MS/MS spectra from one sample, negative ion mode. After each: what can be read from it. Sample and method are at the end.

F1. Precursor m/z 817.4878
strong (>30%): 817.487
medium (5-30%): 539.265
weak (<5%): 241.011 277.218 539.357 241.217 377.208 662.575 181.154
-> [M-H]- of PI 15:0_18:3, C42H75O13P (rule-based lipid annotation). Double-bond positions are not determined. RT 10.2 min. Energy setting: 21.5.
Fragment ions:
  m/z 817.487 C42H74O13P- (precursor)
  m/z 241.217 C15H29O2-
  m/z 241.011 C6H10O8P-

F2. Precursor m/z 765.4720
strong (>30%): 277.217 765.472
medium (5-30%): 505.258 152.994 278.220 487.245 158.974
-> [M-H]- of PG 18:3_18:3, C42H71O10P (rule-based lipid annotation). Double-bond positions are not determined. RT 9.8 min. Energy setting: 21.5.
Fragment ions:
  m/z 765.472 C42H70O10P- (precursor)
  m/z 505.258 C24H42O9P-
  m/z 487.245 C24H40O8P-
  m/z 277.217 C18H29O2-

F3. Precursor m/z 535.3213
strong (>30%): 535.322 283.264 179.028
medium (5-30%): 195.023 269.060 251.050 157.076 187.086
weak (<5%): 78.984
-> No confident match or formula. RT 9.3 min. Energy setting: 21.5.

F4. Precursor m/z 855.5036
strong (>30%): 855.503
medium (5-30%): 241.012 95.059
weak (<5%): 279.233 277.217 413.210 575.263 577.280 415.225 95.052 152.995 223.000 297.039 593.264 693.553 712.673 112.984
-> [M-H]- of PI 18:2_18:3, C45H77O13P (rule-based lipid annotation). Chain lengths come from the fragments; sn-positions and double-bond positions are open. RT 10.2 min. Energy setting: 21.5.
Fragment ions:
  m/z 855.503 C45H76O13P- (precursor)
  m/z 575.263 C27H44O11P-
  m/z 415.225 C21H36O6P-
  m/z 413.210 C21H34O6P-
  m/z 297.039 C16H9O6-
  m/z 279.233 C18H31O2-
  m/z 277.217 C18H29O2-
  m/z 241.012 C6H10O8P-
  m/z 152.995 C3H6O5P-

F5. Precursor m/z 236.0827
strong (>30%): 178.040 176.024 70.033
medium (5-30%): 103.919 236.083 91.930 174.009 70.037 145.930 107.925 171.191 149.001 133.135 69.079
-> Unknown. RT 10.3 min. Energy setting: 21.5.

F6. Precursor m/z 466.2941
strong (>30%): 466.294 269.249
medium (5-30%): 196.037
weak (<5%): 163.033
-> Lipid: LPE 17:0 (C22H46NO7P, [M-H]-). RT 3.8 min. Energy setting: 21.5.
Fragment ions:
  m/z 466.294 C22H45NO7P- (precursor)
  m/z 269.249 C17H33O2-
  m/z 196.037 C5H11NO5P-

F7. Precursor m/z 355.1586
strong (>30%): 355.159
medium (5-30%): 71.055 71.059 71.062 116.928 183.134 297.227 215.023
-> No annotation. RT 7.0 min. Energy setting: 21.5.

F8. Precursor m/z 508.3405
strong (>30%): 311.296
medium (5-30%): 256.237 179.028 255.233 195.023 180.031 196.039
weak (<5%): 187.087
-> Lipid: LPE 20:0 (C25H52NO7P, [M-H]-). RT 7.3 min. Energy setting: 21.5.
Fragment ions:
  m/z 311.296 C20H39O2-
  m/z 255.233 C16H31O2-
  m/z 196.039 C5H11NO5P-

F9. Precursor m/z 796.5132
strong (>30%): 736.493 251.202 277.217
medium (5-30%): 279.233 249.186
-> Level 3: PC 34:5 | C42H74NO8P | [M+HCOO]-. RT 9.8 min. Energy setting: 21.5.
Fragment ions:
  m/z 736.493 C41H71NO8P- loss of C2H4O2
  m/z 279.233 C18H31O2-
  m/z 277.217 C18H29O2-
  m/z 251.202 C16H27O2-
  m/z 249.186 C16H25O2-

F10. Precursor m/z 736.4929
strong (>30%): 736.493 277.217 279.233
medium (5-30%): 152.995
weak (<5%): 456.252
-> Likely formula C41H72NO8P ([M-H]-, ion C41H71NO8P-). RT 9.4 min. Energy setting: 21.5.
Fragment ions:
  m/z 736.493 C41H71NO8P- (precursor)
  m/z 456.252 C23H39NO6P-
  m/z 279.233 C18H31O2-
  m/z 277.217 C18H29O2-

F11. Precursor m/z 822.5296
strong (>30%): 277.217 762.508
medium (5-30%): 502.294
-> [M+HCOO]- of PC 18:3_18:3, C44H76NO8P (rule-based lipid annotation). RT 10.2 min. Energy setting: 21.5.
Fragment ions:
  m/z 762.508 C43H73NO8P- loss of C2H4O2
  m/z 502.294 C25H45NO7P-
  m/z 277.217 C18H29O2-

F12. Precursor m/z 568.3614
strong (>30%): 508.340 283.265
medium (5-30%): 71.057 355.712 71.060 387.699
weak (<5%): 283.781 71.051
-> Lipid: LPC 18:0 (C26H54NO7P, [M+HCOO]-). Branching and the place of the chain on the backbone are not determined. RT 4.9 min. Energy setting: 21.5.
Fragment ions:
  m/z 508.340 C25H51NO7P- loss of C2H4O2
  m/z 283.265 C18H35O2-
  m/z 71.051 C4H7O-

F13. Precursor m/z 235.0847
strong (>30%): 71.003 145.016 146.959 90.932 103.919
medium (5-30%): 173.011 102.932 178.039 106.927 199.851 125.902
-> Not annotated. RT 9.8 min. Energy setting: 21.5.

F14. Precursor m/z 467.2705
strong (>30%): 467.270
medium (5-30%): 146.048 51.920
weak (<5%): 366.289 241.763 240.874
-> Unassigned. RT 4.2 min. Energy setting: 21.5.

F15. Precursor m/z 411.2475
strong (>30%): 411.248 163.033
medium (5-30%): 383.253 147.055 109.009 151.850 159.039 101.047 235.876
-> No confident match or formula. RT 5.9 min. Energy setting: 21.5.

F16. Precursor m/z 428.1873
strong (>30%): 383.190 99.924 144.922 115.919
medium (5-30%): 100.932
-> Unassigned. RT 9.0 min. Energy setting: 21.5.

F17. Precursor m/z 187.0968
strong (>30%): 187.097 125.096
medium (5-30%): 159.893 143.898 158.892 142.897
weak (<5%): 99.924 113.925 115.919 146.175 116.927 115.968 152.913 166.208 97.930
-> No confident match or formula. RT 5.7 min. Energy setting: 21.5.

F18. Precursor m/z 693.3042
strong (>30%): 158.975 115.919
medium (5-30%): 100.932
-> Unassigned. RT 4.7 min. Energy setting: 21.5.

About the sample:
Species: Solanum lycopersicum
Instrument: Thermo Q Exactive Plus Orbitrap
Study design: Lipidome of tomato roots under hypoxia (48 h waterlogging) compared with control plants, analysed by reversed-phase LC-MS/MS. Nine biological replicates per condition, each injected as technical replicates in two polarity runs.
Method: C30 reversed phase, negative mode
Treatment: control (no waterlogging)
Strain: Moneymaker
Extract: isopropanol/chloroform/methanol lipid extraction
Material: roots
Study: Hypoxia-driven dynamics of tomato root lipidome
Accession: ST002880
